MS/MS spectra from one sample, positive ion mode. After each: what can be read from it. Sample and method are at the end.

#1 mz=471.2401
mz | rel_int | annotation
355.263 | 999 | 
309.257 | 889 | C23H33+
407.225 | 729 | C23H35O4S+ loss of CH2O2 + H2O
145.101 | 535 | C11H13+
107.085 | 525 | C8H11+
95.085 | 471 | C7H11+
215.180 | 436 | C16H23+
147.117 | 407 | C11H15+
337.252 | 404 | 
121.101 | 381 | C9H13+
109.101 | 369 | C8H13+
119.085 | 343 | C9H11+
81.070 | 341 | C6H9+
133.101 | 340 | C10H13+
Annotation: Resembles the [M+H]+ spectrum of 12-Ketolithocholic acid (CC(CCC(=O)O)C1CCC2C3CCC4CC(O)CCC4(C)C3CC(=O)C12C, m/z 391.2843); the precursor differs by +O3S. Likely C24H38O7S, observed as [M+H]+. The link is tentative. RT = 3.1 min

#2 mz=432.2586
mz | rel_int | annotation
209.117 | 999 | C12H17O3+
81.070 | 741 | C6H9+
397.222 | 667 | C21H33O7+ loss of H2O + NH3
117.070 | 590 | C9H9+
175.112 | 478 | C12H15O+
191.107 | 400 | C12H15O2+
167.107 | 357 | C10H15O2+
95.049 | 330 | C6H7O+
89.060 | 296 | C4H9O2+
133.101 | 283 | C10H13+
125.096 | 274 | C8H13O+
149.096 | 255 | C10H13O+
131.085 | 242 | C10H11+
189.112 | 241 | C9H17O4+
Annotation: Likely formula C21H34O8 ([M+NH4]+, ion C21H38NO8+). (p = 0.96). RT = 3.1 min

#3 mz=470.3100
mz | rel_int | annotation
125.096 | 999 | C8H13O+
107.085 | 792 | C8H11+
355.263 | 771 | C24H35O2+
99.044 | 737 | C5H7O2+
127.075 | 717 | C7H11O2+
95.085 | 676 | C7H11+
309.257 | 667 | C23H33+
81.070 | 627 | C6H9+
167.107 | 584 | C10H15O2+
93.070 | 579 | C7H9+
295.189 | 561 | 
109.065 | 547 | C7H9O+
121.101 | 527 | C9H13+
149.096 | 510 | C10H13O+
Annotation: The ion is C25H44NO7+. (p = 0.93). RT = 3.2 min

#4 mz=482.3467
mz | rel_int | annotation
251.179 | 999 | C19H23+
411.289 | 556 | C27H39O3+ loss of H9NO3
393.279 | 551 | C27H37O2+ loss of H11NO4
429.300 | 417 | C27H41O4+ loss of 2 H2O + NH3
169.101 | 224 | C13H13+
285.184 | 184 | 
95.085 | 160 | C7H11+
269.189 | 160 | 
145.101 | 142 | C11H13+
367.300 | 121 | C26H39O+
447.303 | 118 | 
287.200 | 117 | 
375.268 | 113 | 
107.085 | 112 | C8H11+
Annotation: Likely formula C27H44O6 ([M+NH4]+, ion C27H48NO6+). Likely class: Steroids and steroid derivatives. (p = 0.96). RT = 3.2 min

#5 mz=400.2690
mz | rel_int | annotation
400.269 | 999 | C21H38NO6+ precursor
95.085 | 684 | C7H11+
85.028 | 672 | C4H5O2+
73.029 | 636 | C3H5O2+
81.070 | 632 | C6H9+
89.060 | 569 | 
109.101 | 498 | C8H13+
99.044 | 480 | C5H7O2+
107.086 | 465 | C8H11+
125.096 | 442 | C8H13O+
365.233 | 413 | C21H33O5+ loss of H2O + NH3
93.070 | 402 | C7H9+
121.101 | 392 | C9H13+
151.148 | 388 | C11H19+
Annotation: Level 3: CAR 14:2;O2 | C21H37NO6 | [M+H]+. RT = 3.3 min

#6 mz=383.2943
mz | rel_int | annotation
81.070 | 999 | C6H9+
157.101 | 935 | C12H13+
365.283 | 715 | C26H37O+ loss of H2O
113.096 | 561 | C7H13O+
99.044 | 512 | C5H7O2+
95.085 | 476 | C7H11+
107.085 | 441 | C8H11+
159.117 | 440 | C12H15+
133.101 | 372 | C10H13+
93.070 | 365 | C7H9+
121.101 | 353 | C9H13+
183.117 | 347 | C14H15+
145.101 | 336 | C11H13+
109.101 | 334 | C8H13+
Annotation: The ion is C26H39O2+. (p = 1.00). RT = 3.3 min

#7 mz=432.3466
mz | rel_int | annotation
397.310 | 999 | C27H41O2+ loss of H2O + NH3
432.347 | 668 | C27H46NO3+ precursor
414.338 | 618 | C27H44NO2+ loss of H2O
163.148 | 140 | C12H19+
398.314 | 135 | 
109.101 | 129 | C8H13+
81.070 | 124 | C6H9+
95.085 | 118 | C7H11+
107.085 | 118 | C8H11+
97.101 | 114 | C7H13+
145.101 | 104 | C11H13+
159.117 | 103 | C12H15+
255.210 | 90 | C19H27+
199.148 | 85 | C15H19+
Annotation: The ion is C27H46NO3+. (p = 0.98). RT = 3.4 min

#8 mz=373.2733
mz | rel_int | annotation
355.263 | 999 | C24H35O2+ loss of H2O
125.096 | 412 | C8H13O+
189.112 | 384 | 
107.085 | 318 | C8H11+
95.085 | 270 | C7H11+
81.070 | 261 | C6H9+
97.101 | 248 | C7H13+
109.101 | 243 | C8H13+
93.070 | 222 | C7H9+
373.273 | 196 | C24H37O3+ precursor
89.060 | 191 | 
159.117 | 169 | C12H15+
123.080 | 164 | C8H11O+
167.107 | 164 | C10H15O2+
Annotation: The ion is C24H37O3+. (p = 0.99). RT = 3.4 min

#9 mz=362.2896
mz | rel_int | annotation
125.096 | 999 | C8H13O+
107.085 | 354 | C8H11+
71.049 | 280 | C4H7O+
203.128 | 235 | C10H19O4+
173.117 | 178 | C9H17O3+
81.070 | 178 | C6H9+
97.101 | 175 | C7H13+
155.143 | 138 | C10H19O+
227.164 | 126 | 
67.055 | 116 | C5H7+
109.101 | 116 | C8H13+
327.216 | 102 | 
95.085 | 100 | C7H11+
143.107 | 97 | C8H15O2+
Annotation: Likely formula C19H36O5 ([M+NH4]+, ion C19H40NO5+). (p = 0.97). RT = 3.5 min

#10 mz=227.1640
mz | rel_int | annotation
81.070 | 999 | C6H9+
93.070 | 736 | C7H9+
149.132 | 713 | C11H17+ loss of C2H6O3
67.055 | 661 | C5H7+
159.117 | 409 | C12H15+ loss of CH8O3
107.085 | 385 | C8H11+
95.085 | 360 | C7H11+
135.117 | 353 | C10H15+ loss of C3H8O3
133.101 | 324 | C10H13+ loss of C3H10O3
83.086 | 253 | C6H11+
79.054 | 248 | C6H7+
121.101 | 248 | C9H13+
195.138 | 223 | C12H19O2+ loss of CH4O
91.054 | 214 | C7H7+
Annotation: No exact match. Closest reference: ilicic acid, C=C(C(=O)O)C1CCC2(C)CCCC(C)(O)C2C1 ([M+H]+ 253.1798), shifted by -26.0157 (-C2H2). Likely C13H22O3, observed as [M+H]+. The link is tentative. RT = 3.6 min

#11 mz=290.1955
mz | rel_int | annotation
227.128 | 999 | C12H19O4+ loss of C2H9NO
191.106 | 572 | C12H15O2+ loss of C2H13NO3
181.122 | 451 | C11H17O2+
241.143 | 447 | 
209.117 | 339 | C12H17O3+ loss of C2H11NO2
163.112 | 332 | C11H15O+
111.044 | 264 | C6H7O2+
153.127 | 201 | C10H17O+
109.101 | 105 | C8H13+
135.117 | 80 | C10H15+
173.096 | 76 | C12H13O+
67.054 | 61 | 
228.131 | 61 | 
145.101 | 61 | C11H13+
Annotation: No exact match. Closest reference: 4-Oxododecanedioic acid, O=C(O)CCCCCCCC(=O)CCC(=O)O ([M+NH4]+ 262.1649), shifted by +28.0313 (+C2H4). Formula C14H24O5, [M+NH4]+. Most simply C2H4 more (chain two carbons longer, or two methyls), position undetermined. The link is tentative. RT = 3.6 min

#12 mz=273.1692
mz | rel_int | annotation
227.128 | 999 | C12H19O4+ loss of C2H6O
191.107 | 802 | C12H15O2+ loss of C2H10O3
181.122 | 763 | C11H17O2+ loss of C3H8O3
111.044 | 636 | C6H7O2+
163.112 | 635 | C11H15O+
153.127 | 437 | C10H17O+
209.117 | 320 | C12H17O3+ loss of C2H8O2
135.117 | 201 | C10H15+
109.101 | 185 | C8H13+
173.096 | 144 | C12H13O+
145.101 | 143 | C11H13+
111.080 | 142 | C7H11O+
67.055 | 140 | C5H7+
83.049 | 115 | C5H7O+
Annotation: Likely formula C14H24O5 ([M+H]+, ion C14H25O5+). (p = 1.00). RT = 3.6 min

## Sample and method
Source given for the study: environmental samples
Instrument: Q Exactive
Preparation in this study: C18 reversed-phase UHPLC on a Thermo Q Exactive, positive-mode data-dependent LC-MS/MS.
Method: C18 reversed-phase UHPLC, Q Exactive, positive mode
Project: EMP 500 Metabolomics
Tags: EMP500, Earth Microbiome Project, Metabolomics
